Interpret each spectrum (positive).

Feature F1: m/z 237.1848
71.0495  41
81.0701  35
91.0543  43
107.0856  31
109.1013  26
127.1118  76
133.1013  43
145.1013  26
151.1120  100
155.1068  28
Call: The ion is C15H25O2+. (p = 1.00). RT = 4.5 min.
Fragment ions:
  m/z 71.0495 C4H7O+ (C11H18O lost)
  m/z 81.0701 C6H9+ (C9H16O2 lost)
  m/z 91.0543 C7H7+ (C8H18O2 lost)
  m/z 107.0856 C8H11+ (C7H14O2 lost)
  m/z 109.1013 C8H13+ (C7H12O2 lost)
  m/z 127.1118 C8H15O+ (C7H10O lost)
  m/z 151.1120 C10H15O+ (C5H10O lost)
  m/z 155.1068 C9H15O2+ (C6H10 lost)

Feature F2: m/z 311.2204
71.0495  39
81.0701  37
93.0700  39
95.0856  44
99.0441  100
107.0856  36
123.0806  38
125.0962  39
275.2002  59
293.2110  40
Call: The ion is C18H31O4+. (p = 1.00). RT = 4.5 min.
Fragment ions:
  m/z 71.0495 C4H7O+
  m/z 81.0701 C6H9+
  m/z 93.0700 C7H9+
  m/z 95.0856 C7H11+
  m/z 99.0441 C5H7O2+
  m/z 107.0856 C8H11+
  m/z 275.2002 C18H27O2+ (2 H2O lost)
  m/z 293.2110 C18H29O3+ (H2O lost)

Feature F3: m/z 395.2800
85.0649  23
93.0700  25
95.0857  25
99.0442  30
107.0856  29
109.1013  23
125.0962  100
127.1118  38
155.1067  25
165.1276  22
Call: The ion is C23H39O5+. Another ion of the same compound would help confirm this. (p = 0.96). RT = 4.5 min.
Fragment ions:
  m/z 85.0649 C5H9O+
  m/z 93.0700 C7H9+
  m/z 95.0857 C7H11+
  m/z 99.0442 C5H7O2+
  m/z 107.0856 C8H11+
  m/z 109.1013 C8H13+
  m/z 127.1118 C8H15O+
  m/z 155.1067 C9H15O2+
  m/z 165.1276 C11H17O+

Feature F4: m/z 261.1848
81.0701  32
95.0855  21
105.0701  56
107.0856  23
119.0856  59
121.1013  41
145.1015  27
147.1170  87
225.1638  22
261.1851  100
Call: The ion is C17H25O2+. (p = 1.00). RT = 4.5 min.
Fragment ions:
  m/z 81.0701 C6H9+ (C11H16O2 lost)
  m/z 95.0855 C7H11+ (C10H14O2 lost)
  m/z 105.0701 C8H9+ (C9H16O2 lost)
  m/z 107.0856 C8H11+ (C9H14O2 lost)
  m/z 119.0856 C9H11+ (C8H14O2 lost)
  m/z 145.1015 C11H13+ (C6H12O2 lost)
  m/z 147.1170 C11H15+ (C6H10O2 lost)
  m/z 225.1638 C17H21+ (2 H2O lost)
  m/z 261.1851 precursor

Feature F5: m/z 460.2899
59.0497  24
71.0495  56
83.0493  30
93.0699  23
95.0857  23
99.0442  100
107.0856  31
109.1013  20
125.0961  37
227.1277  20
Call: Likely formula C23H38O8 ([M+NH4]+, ion C23H42NO8+). (p = 0.95). RT = 4.5 min.
Fragment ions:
  m/z 59.0497 C3H7O+
  m/z 71.0495 C4H7O+
  m/z 83.0493 C5H7O+
  m/z 93.0699 C7H9+
  m/z 95.0857 C7H11+
  m/z 99.0442 C5H7O2+
  m/z 107.0856 C8H11+
  m/z 109.1013 C8H13+
  m/z 227.1277 C12H19O4+

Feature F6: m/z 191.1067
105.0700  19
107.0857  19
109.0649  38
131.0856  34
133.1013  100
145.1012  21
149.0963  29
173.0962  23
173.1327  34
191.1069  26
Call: The ion is C12H15O2+. May be an in-source fragment. (p = 1.00). RT = 4.6 min.
Fragment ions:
  m/z 105.0700 C8H9+ (C4H6O2 lost)
  m/z 107.0857 C8H11+ (C4H4O2 lost)
  m/z 109.0649 C7H9O+ (C5H6O lost)
  m/z 131.0856 C10H11+ (C2H4O2 lost)
  m/z 145.1012 C11H13+ (CH2O2 lost)
  m/z 149.0963 C10H13O+ (C2H2O lost)
  m/z 173.0962 C12H13O+ (H2O lost)
  m/z 191.1069 precursor

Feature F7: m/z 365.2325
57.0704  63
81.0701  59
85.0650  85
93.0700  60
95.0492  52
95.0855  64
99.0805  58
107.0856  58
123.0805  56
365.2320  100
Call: Likely formula C21H32O5 ([M+H]+, ion C21H33O5+). (p = 0.84). RT = 4.6 min.
Fragment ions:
  m/z 57.0704 C4H9+
  m/z 81.0701 C6H9+
  m/z 85.0650 C5H9O+
  m/z 93.0700 C7H9+
  m/z 95.0492 C6H7O+
  m/z 95.0855 C7H11+
  m/z 99.0805 C6H11O+
  m/z 107.0856 C8H11+
  m/z 365.2320 precursor
Chance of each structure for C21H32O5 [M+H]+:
  Pteridic acid A, CCC1C=CC2(OC1C)OC(C(C)C=CC=CC(=O)O)C(C)C(O)C2C 0.07
  Galbonolide B, C=C1C=C(C)C(CC)OC(=O)C(C)C(=O)C(O)(CO)CC(C)=CC(C)C1 0.06
  Mycinamicin IV aglycone, CCC1OC(=O)C=CC(C)C(O)C(C)CC(C)C(=O)C=CC=CC1CO 0.05
  other 0.82

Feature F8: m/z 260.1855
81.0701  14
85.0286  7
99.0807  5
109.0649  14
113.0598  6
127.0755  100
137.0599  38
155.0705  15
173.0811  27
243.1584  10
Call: The ion is C13H26NO4+. (p = 1.00). RT = 4.6 min.
Fragment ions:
  m/z 81.0701 C6H9+ (C7H17NO4 lost)
  m/z 85.0286 C4H5O2+ (C9H21NO2 lost)
  m/z 99.0807 C6H11O+ (C7H15NO3 lost)
  m/z 109.0649 C7H9O+ (C6H17NO3 lost)
  m/z 113.0598 C6H9O2+ (C7H17NO2 lost)
  m/z 127.0755 C7H11O2+ (C6H15NO2 lost)
  m/z 137.0599 C8H9O2+ (C5H17NO2 lost)
  m/z 173.0811 C8H13O4+ (C5H13N lost)
  m/z 243.1584 C13H23O4+ (NH3 lost)

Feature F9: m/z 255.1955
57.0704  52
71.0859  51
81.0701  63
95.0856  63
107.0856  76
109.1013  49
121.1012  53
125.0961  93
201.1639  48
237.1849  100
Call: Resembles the [M+H-H2O]+ spectrum of 8-hydroxy-8-(3-octyloxiran-2-yl)octanoic acid (CCCCCCCCC1OC1C(O)CCCCCCC(=O)O, m/z 297.2424); the precursor differs by -C3H6. That gives C15H27O3+. Treat the relationship as a lead only. RT = 4.6 min.
Fragment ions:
  m/z 57.0704 C4H9+ (C11H18O3 lost)
  m/z 71.0859 C5H11+ (C10H16O3 lost)
  m/z 81.0701 C6H9+ (C9H18O3 lost)
  m/z 95.0856 C7H11+ (C8H16O3 lost)
  m/z 107.0856 C8H11+ (C7H16O3 lost)
  m/z 109.1013 C8H13+ (C7H14O3 lost)
  m/z 201.1639 C15H21+ (3 H2O lost)
  m/z 237.1849 C15H25O2+ (H2O lost)

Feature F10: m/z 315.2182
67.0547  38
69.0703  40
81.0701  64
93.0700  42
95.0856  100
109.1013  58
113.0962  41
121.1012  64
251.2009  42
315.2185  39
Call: The ion is C17H31O5+. (p = 1.00). RT = 4.6 min.
Fragment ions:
  m/z 67.0547 C5H7+
  m/z 69.0703 C5H9+
  m/z 81.0701 C6H9+
  m/z 93.0700 C7H9+
  m/z 95.0856 C7H11+
  m/z 109.1013 C8H13+
  m/z 113.0962 C7H13O+
  m/z 251.2009 C16H27O2+ (CH2O2 + H2O lost)
  m/z 315.2185 precursor

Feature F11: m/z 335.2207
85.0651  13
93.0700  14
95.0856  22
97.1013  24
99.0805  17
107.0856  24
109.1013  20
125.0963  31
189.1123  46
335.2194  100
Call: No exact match. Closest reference: FA 18:3;O2 ([M+H-H2O]+ 293.2111), shifted by +42.0106 (+C2H2O). That gives C20H31O4+. The scaffold is a hypothesis. RT = 4.6 min.
Fragment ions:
  m/z 85.0651 C5H9O+
  m/z 93.0700 C7H9+
  m/z 95.0856 C7H11+
  m/z 97.1013 C7H13+
  m/z 107.0856 C8H11+
  m/z 109.1013 C8H13+
  m/z 335.2194 precursor

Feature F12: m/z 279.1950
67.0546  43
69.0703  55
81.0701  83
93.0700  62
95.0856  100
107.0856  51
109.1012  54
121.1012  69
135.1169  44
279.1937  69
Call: Level 3: related to FA 18:3;O, with -CH4 (-16.0313 Da). Ion C17H27O3+, neutral C17H26O3. The scaffold is a hypothesis. RT = 4.7 min.
Fragment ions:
  m/z 67.0546 C5H7+
  m/z 69.0703 C5H9+
  m/z 81.0701 C6H9+ (C11H18O3 lost)
  m/z 93.0700 C7H9+ (C10H18O3 lost)
  m/z 95.0856 C7H11+ (C10H16O3 lost)
  m/z 107.0856 C8H11+ (C9H16O3 lost)
  m/z 109.1012 C8H13+ (C9H14O3 lost)
  m/z 135.1169 C10H15+ (C7H12O3 lost)
  m/z 279.1937 precursor

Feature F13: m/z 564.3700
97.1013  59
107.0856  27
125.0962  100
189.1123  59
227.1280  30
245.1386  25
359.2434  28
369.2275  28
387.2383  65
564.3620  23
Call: Likely formula C28H50O10 ([M+NH4]+, ion C28H54NO10+). (p = 0.94). RT = 4.7 min.
Fragment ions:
  m/z 97.1013 C7H13+
  m/z 107.0856 C8H11+
  m/z 189.1123 C9H17O4+
  m/z 227.1280 C12H19O4+
  m/z 245.1386 C12H21O5+
  m/z 359.2434 C19H35O6+
  m/z 387.2383 C20H35O7+ (C8H19NO3 lost)

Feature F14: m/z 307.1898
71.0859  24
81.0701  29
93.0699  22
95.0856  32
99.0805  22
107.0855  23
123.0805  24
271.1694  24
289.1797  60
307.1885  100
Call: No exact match. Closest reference: FA 18:2;O3 ([M+H-2H2O]+ 293.2111), shifted by +13.9793 (+O -H2). Ion formula C18H27O4+. The link is tentative. RT = 4.7 min.
Fragment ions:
  m/z 81.0701 C6H9+
  m/z 93.0699 C7H9+
  m/z 95.0856 C7H11+
  m/z 107.0855 C8H11+
  m/z 271.1694 C18H23O2+ (2 H2O lost)
  m/z 289.1797 C18H25O3+ (H2O lost)
  m/z 307.1885 precursor

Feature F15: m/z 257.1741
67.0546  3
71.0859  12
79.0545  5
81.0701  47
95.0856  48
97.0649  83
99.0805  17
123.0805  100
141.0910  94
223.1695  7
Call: The ion is C14H25O4+. (p = 0.99). RT = 4.7 min.
Fragment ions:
  m/z 71.0859 C5H11+ (C9H14O4 lost)
  m/z 79.0545 C6H7+ (C8H18O4 lost)
  m/z 81.0701 C6H9+ (C8H16O4 lost)
  m/z 95.0856 C7H11+ (C7H14O4 lost)
  m/z 97.0649 C6H9O+ (C8H16O3 lost)
  m/z 99.0805 C6H11O+ (C8H14O3 lost)
  m/z 141.0910 C8H13O2+ (C6H12O2 lost)

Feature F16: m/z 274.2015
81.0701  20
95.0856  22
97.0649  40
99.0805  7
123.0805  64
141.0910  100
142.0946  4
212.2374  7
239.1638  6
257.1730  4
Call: Likely formula C14H24O4 ([M+NH4]+, ion C14H28NO4+). (p = 0.99). RT = 4.7 min.
Fragment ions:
  m/z 81.0701 C6H9+ (C8H19NO4 lost)
  m/z 95.0856 C7H11+ (C7H17NO4 lost)
  m/z 97.0649 C6H9O+ (C8H19NO3 lost)
  m/z 99.0805 C6H11O+ (C8H17NO3 lost)
  m/z 141.0910 C8H13O2+ (C6H15NO2 lost)
  m/z 239.1638 C14H23O3+ (H2O + NH3 lost)

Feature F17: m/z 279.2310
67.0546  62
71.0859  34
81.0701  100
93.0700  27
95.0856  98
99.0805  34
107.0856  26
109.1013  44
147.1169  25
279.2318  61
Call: The ion is C18H31O2+. (p = 1.00). RT = 4.7 min.
Fragment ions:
  m/z 67.0546 C5H7+
  m/z 71.0859 C5H11+
  m/z 81.0701 C6H9+ (C12H22O2 lost)
  m/z 93.0700 C7H9+ (C11H22O2 lost)
  m/z 95.0856 C7H11+ (C11H20O2 lost)
  m/z 99.0805 C6H11O+ (C12H20O lost)
  m/z 107.0856 C8H11+ (C10H20O2 lost)
  m/z 109.1013 C8H13+ (C10H18O2 lost)
  m/z 147.1169 C11H15+ (C7H16O2 lost)
  m/z 279.2318 precursor

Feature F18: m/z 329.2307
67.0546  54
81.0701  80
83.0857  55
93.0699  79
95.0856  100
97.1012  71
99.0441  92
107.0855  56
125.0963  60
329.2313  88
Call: Level 3: related to FA 18:2;O, with +O2 (+31.9898 Da). Likely C18H32O5, observed as [M+H]+. Suggests two more oxygens. Treat the relationship as a lead only. RT = 4.7 min.
Fragment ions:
  m/z 67.0546 C5H7+
  m/z 81.0701 C6H9+
  m/z 83.0857 C6H11+
  m/z 93.0699 C7H9+
  m/z 95.0856 C7H11+
  m/z 97.1012 C7H13+
  m/z 99.0441 C5H7O2+
  m/z 107.0855 C8H11+
  m/z 329.2313 precursor

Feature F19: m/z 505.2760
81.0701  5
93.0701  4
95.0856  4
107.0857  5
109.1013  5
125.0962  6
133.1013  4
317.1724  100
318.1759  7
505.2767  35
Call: Likely formula C26H42O8 ([M+Na]+, ion C26H42NaO8+). (p = 0.95). RT = 4.8 min.
Fragment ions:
  m/z 81.0701 C6H9+
  m/z 95.0856 C7H11+
  m/z 107.0857 C8H11+
  m/z 109.1013 C8H13+
  m/z 317.1724 C17H26NaO4+ (C9H16O4 lost)
  m/z 505.2767 precursor

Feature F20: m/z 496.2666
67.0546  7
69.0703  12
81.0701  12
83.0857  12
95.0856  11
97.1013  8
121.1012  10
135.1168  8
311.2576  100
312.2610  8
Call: The ion is C22H43NO9P+. (p = 1.00). RT = 4.8 min.
Fragment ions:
  m/z 67.0546 C5H7+
  m/z 69.0703 C5H9+
  m/z 81.0701 C6H9+
  m/z 83.0857 C6H11+
  m/z 95.0856 C7H11+
  m/z 97.1013 C7H13+
  m/z 135.1168 C10H15+
  m/z 311.2576 C19H35O3+ (C3H8NO6P lost)

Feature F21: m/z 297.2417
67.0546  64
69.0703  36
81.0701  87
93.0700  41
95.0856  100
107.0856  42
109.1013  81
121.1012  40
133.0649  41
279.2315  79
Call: The ion is C18H33O3+. (p = 1.00). RT = 4.8 min.
Fragment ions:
  m/z 67.0546 C5H7+
  m/z 69.0703 C5H9+
  m/z 81.0701 C6H9+
  m/z 93.0700 C7H9+
  m/z 95.0856 C7H11+
  m/z 107.0856 C8H11+ (C10H22O3 lost)
  m/z 109.1013 C8H13+ (C10H20O3 lost)
  m/z 133.0649 C9H9O+ (C9H24O2 lost)
  m/z 279.2315 C18H31O2+ (H2O lost)

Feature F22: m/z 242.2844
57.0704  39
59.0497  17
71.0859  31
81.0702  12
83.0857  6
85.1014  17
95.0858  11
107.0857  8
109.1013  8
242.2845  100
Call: The ion is C16H36N+. (p = 1.00). RT = 4.8 min.
Fragment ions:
  m/z 57.0704 C4H9+ (C12H27N lost)
  m/z 71.0859 C5H11+ (C11H25N lost)
  m/z 83.0857 C6H11+ (C10H25N lost)
  m/z 85.1014 C6H13+ (C10H23N lost)
  m/z 242.2845 precursor

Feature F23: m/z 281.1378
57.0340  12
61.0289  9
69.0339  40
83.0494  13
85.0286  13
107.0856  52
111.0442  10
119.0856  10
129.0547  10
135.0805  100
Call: The ion is C15H21O5+. (p = 1.00). RT = 4.8 min.
Fragment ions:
  m/z 57.0340 C3H5O+
  m/z 61.0289 C2H5O2+
  m/z 69.0339 C4H5O+
  m/z 83.0494 C5H7O+ (C10H14O4 lost)
  m/z 85.0286 C4H5O2+ (C11H16O3 lost)
  m/z 107.0856 C8H11+ (C7H10O5 lost)
  m/z 111.0442 C6H7O2+ (C9H14O3 lost)
  m/z 119.0856 C9H11+ (C6H10O5 lost)
  m/z 129.0547 C6H9O3+ (C9H12O2 lost)
  m/z 135.0805 C9H11O+ (C6H10O4 lost)
Chance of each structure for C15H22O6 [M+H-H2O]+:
  Cc1ccc(C2OC(CO)C(O)C(C(O)CO)O2)cc1C 0.27
  Cc1ccc(C2OCC(O)C(C(O)C(O)CO)O2)cc1C 0.09
  Cc1ccc(C2OCC(O)C(C(O)C(O)CO)O2)c(C)c1 0.07
  other 0.57

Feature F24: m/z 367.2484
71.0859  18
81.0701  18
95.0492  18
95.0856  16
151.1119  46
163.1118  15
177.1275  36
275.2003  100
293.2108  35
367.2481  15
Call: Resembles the [M+H-H2O]+ spectrum of FA 18:2;O3 (m/z 311.2217); the precursor differs by +C3H4O. That gives C21H35O5+. The link is tentative. RT = 4.9 min.
Fragment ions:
  m/z 81.0701 C6H9+
  m/z 95.0492 C6H7O+
  m/z 95.0856 C7H11+
  m/z 151.1119 C10H15O+
  m/z 163.1118 C11H15O+
  m/z 177.1275 C12H17O+ (C9H18O4 lost)
  m/z 275.2003 C18H27O2+ (C3H8O3 lost)
  m/z 293.2108 C18H29O3+ (C3H6O2 lost)
  m/z 367.2481 precursor

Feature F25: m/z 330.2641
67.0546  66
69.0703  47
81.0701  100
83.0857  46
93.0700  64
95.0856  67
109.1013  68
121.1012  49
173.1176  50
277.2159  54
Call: The ion is C18H36NO4+. (p = 1.00). RT = 4.9 min.
Fragment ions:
  m/z 67.0546 C5H7+
  m/z 69.0703 C5H9+
  m/z 81.0701 C6H9+
  m/z 83.0857 C6H11+
  m/z 93.0700 C7H9+
  m/z 95.0856 C7H11+
  m/z 109.1013 C8H13+
  m/z 173.1176 C9H17O3+ (C9H19NO lost)
  m/z 277.2159 C18H29O2+ (2 H2O + NH3 lost)

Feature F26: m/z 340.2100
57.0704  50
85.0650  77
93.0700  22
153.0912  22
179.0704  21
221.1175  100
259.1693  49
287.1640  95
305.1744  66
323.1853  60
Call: Likely formula C18H26O5 ([M+NH4]+, ion C18H30NO5+). (p = 0.98). RT = 4.9 min.
Fragment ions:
  m/z 57.0704 C4H9+
  m/z 85.0650 C5H9O+
  m/z 93.0700 C7H9+
  m/z 153.0912 C9H13O2+ (C9H17NO3 lost)
  m/z 179.0704 C10H11O3+ (C8H19NO2 lost)
  m/z 221.1175 C13H17O3+ (C5H13NO2 lost)
  m/z 259.1693 C17H23O2+ (CH7NO3 lost)
  m/z 287.1640 C18H23O3+ (2 H2O + NH3 lost)
  m/z 305.1744 C18H25O4+ (H2O + NH3 lost)
  m/z 323.1853 C18H27O5+ (NH3 lost)

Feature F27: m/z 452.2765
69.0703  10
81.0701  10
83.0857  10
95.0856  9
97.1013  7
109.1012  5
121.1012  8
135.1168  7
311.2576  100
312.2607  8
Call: lysophosphatidylethanolamine; LPE 16:1; C21H42NO7P; [M+H]+. RT = 4.9 min.
Fragment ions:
  m/z 69.0703 C5H9+
  m/z 81.0701 C6H9+
  m/z 83.0857 C6H11+
  m/z 95.0856 C7H11+
  m/z 97.1013 C7H13+
  m/z 109.1012 C8H13+
  m/z 135.1168 C10H15+
  m/z 311.2576 C19H35O3+ (C2H8NO4P lost)

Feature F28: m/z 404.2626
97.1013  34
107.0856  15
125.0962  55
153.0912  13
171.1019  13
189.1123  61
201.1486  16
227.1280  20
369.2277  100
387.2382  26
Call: Likely formula C20H34O7 ([M+NH4]+, ion C20H38NO7+). (p = 0.96). RT = 4.9 min.
Fragment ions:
  m/z 97.1013 C7H13+
  m/z 107.0856 C8H11+
  m/z 153.0912 C9H13O2+
  m/z 171.1019 C9H15O3+
  m/z 189.1123 C9H17O4+
  m/z 201.1486 C11H21O3+
  m/z 227.1280 C12H19O4+ (C8H19NO3 lost)
  m/z 369.2277 C20H33O6+ (H2O + NH3 lost)
  m/z 387.2382 C20H35O7+ (NH3 lost)

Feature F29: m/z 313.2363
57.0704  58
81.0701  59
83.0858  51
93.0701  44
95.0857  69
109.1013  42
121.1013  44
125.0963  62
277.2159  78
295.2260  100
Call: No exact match. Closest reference: FA 18:2;O3 ([M+H-H2O]+ 311.2217), shifted by +2.0157 (+H2). That gives C18H33O4+. Likely change: two more hydrogens (a reduced form). The formula is firmer than the structure. RT = 4.9 min.
Fragment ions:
  m/z 57.0704 C4H9+
  m/z 81.0701 C6H9+
  m/z 83.0858 C6H11+
  m/z 93.0701 C7H9+
  m/z 95.0857 C7H11+
  m/z 109.1013 C8H13+
  m/z 277.2159 C18H29O2+ (2 H2O lost)
  m/z 295.2260 C18H31O3+ (H2O lost)

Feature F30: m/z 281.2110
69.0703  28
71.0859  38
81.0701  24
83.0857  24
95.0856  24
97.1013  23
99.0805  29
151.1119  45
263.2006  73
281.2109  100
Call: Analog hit: FA 18:3;O | [M+H]+ | delta -14.0157 | -CH2. Formula C17H28O3, [M+H]+. Reads as one CH2 fewer (demethylated form or lower homolog). The link is tentative. RT = 4.9 min.
Fragment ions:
  m/z 69.0703 C5H9+
  m/z 71.0859 C5H11+
  m/z 81.0701 C6H9+
  m/z 83.0857 C6H11+ (C11H18O3 lost)
  m/z 95.0856 C7H11+ (C10H18O3 lost)
  m/z 97.1013 C7H13+ (C10H16O3 lost)
  m/z 99.0805 C6H11O+ (C11H18O2 lost)
  m/z 151.1119 C10H15O+ (C7H14O2 lost)
  m/z 263.2006 C17H27O2+ (H2O lost)
  m/z 281.2109 precursor

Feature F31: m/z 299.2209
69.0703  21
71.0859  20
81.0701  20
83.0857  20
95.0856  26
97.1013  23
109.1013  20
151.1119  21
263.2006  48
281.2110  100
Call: Likely formula C17H30O4 ([M+H]+, ion C17H31O4+). (p = 0.86). RT = 4.9 min.
Fragment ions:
  m/z 69.0703 C5H9+
  m/z 71.0859 C5H11+
  m/z 81.0701 C6H9+
  m/z 83.0857 C6H11+
  m/z 95.0856 C7H11+
  m/z 97.1013 C7H13+
  m/z 109.1013 C8H13+ (C9H18O4 lost)
  m/z 151.1119 C10H15O+ (C7H16O3 lost)
  m/z 263.2006 C17H27O2+ (2 H2O lost)
  m/z 281.2110 C17H29O3+ (H2O lost)

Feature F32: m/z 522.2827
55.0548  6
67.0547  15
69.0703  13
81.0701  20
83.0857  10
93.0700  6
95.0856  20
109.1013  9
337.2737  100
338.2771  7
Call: The ion is C24H45NO9P+. (p = 0.99). RT = 4.9 min.
Fragment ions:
  m/z 55.0548 C4H7+
  m/z 67.0547 C5H7+
  m/z 69.0703 C5H9+
  m/z 81.0701 C6H9+
  m/z 83.0857 C6H11+
  m/z 93.0700 C7H9+
  m/z 95.0856 C7H11+
  m/z 109.1013 C8H13+
  m/z 337.2737 C21H37O3+ (C3H8NO6P lost)

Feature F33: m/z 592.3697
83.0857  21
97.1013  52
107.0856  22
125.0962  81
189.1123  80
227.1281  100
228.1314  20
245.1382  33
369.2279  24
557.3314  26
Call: Likely formula C29H50O11 ([M+NH4]+, ion C29H54NO11+). (p = 0.97). RT = 4.9 min.
Fragment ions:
  m/z 83.0857 C6H11+
  m/z 97.1013 C7H13+
  m/z 107.0856 C8H11+
  m/z 189.1123 C9H17O4+
  m/z 227.1281 C12H19O4+
  m/z 245.1382 C12H21O5+
  m/z 369.2279 C20H33O6+
  m/z 557.3314 C29H49O10+ (H2O + NH3 lost)

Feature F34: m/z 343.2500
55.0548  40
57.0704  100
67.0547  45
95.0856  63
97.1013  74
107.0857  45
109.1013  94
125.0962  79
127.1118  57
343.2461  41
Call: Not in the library, but it fragments like FA 18:2;O offset by +46.0055 = +CH2O2. Formula C19H34O5, [M+H]+. Treat the relationship as a lead only. RT = 4.9 min.
Fragment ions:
  m/z 55.0548 C4H7+
  m/z 57.0704 C4H9+
  m/z 67.0547 C5H7+
  m/z 95.0856 C7H11+
  m/z 97.1013 C7H13+
  m/z 107.0857 C8H11+
  m/z 109.1013 C8H13+
  m/z 343.2461 precursor

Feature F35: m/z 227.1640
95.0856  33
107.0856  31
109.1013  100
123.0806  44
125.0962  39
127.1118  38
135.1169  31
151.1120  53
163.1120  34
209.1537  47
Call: Level 3: related to the [M+H]+ ion of 7-methylidene-10-oxo-4-propan-2-ylundec-5-enoic acid, C=C(C=CC(CCC(=O)O)C(C)C)CCC(C)=O, with -C2H2 (-26.0157 Da). That gives C13H22O3 ([M+H]+). The formula is firmer than the structure. RT = 4.9 min.
Fragment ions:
  m/z 95.0856 C7H11+ (C6H12O3 lost)
  m/z 107.0856 C8H11+ (C5H12O3 lost)
  m/z 109.1013 C8H13+ (C5H10O3 lost)
  m/z 127.1118 C8H15O+ (C5H8O2 lost)
  m/z 135.1169 C10H15+ (C3H8O3 lost)
  m/z 151.1120 C10H15O+ (C3H8O2 lost)
  m/z 163.1120 C11H15O+ (C2H8O2 lost)
  m/z 209.1537 C13H21O2+ (H2O lost)

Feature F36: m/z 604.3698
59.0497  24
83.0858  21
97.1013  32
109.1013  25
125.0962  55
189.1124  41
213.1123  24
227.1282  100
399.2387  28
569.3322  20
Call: Likely formula C30H50O11 ([M+NH4]+, ion C30H54NO11+). Class: Glycerolipids. (p = 0.99). RT = 5.0 min.
Fragment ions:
  m/z 59.0497 C3H7O+
  m/z 83.0858 C6H11+
  m/z 97.1013 C7H13+
  m/z 109.1013 C8H13+
  m/z 189.1124 C9H17O4+
  m/z 213.1123 C11H17O4+
  m/z 227.1282 C12H19O4+
  m/z 399.2387 C21H35O7+
  m/z 569.3322 C30H49O10+ (H2O + NH3 lost)

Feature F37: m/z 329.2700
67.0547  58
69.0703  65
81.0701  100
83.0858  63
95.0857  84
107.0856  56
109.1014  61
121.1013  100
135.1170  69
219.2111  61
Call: Lipid MG 16:1 (C19H36O4, [M+H]+); chains and positions are not fixed. (p = 0.96). RT = 5.0 min.
Fragment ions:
  m/z 67.0547 C5H7+
  m/z 69.0703 C5H9+
  m/z 81.0701 C6H9+
  m/z 83.0858 C6H11+
  m/z 95.0857 C7H11+
  m/z 107.0856 C8H11+
  m/z 109.1014 C8H13+
  m/z 135.1170 C10H15+ (C9H22O4 lost)
  m/z 219.2111 C16H27+ (C3H10O4 lost)

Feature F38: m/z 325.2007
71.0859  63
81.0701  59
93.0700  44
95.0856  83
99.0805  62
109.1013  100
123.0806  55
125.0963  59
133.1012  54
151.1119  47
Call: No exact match. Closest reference: FA 18:3;O2 ([M+H-H2O]+ 293.2111), shifted by +31.9898 (+O2). Ion formula C18H29O5+. The link is tentative. RT = 5.0 min.
Fragment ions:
  m/z 81.0701 C6H9+
  m/z 93.0700 C7H9+
  m/z 95.0856 C7H11+
  m/z 109.1013 C8H13+
  m/z 151.1119 C10H15O+ (C8H14O4 lost)

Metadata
Source: Homo sapiens
Mass spectrometer: Q Exactive
This injection: material: oral cavity; extract: ethanol-water (9:1); clinical group: healthy; method: C18 positive ESI, Q Exactive
Study: Amerindians UrbanizationGradient
Accession: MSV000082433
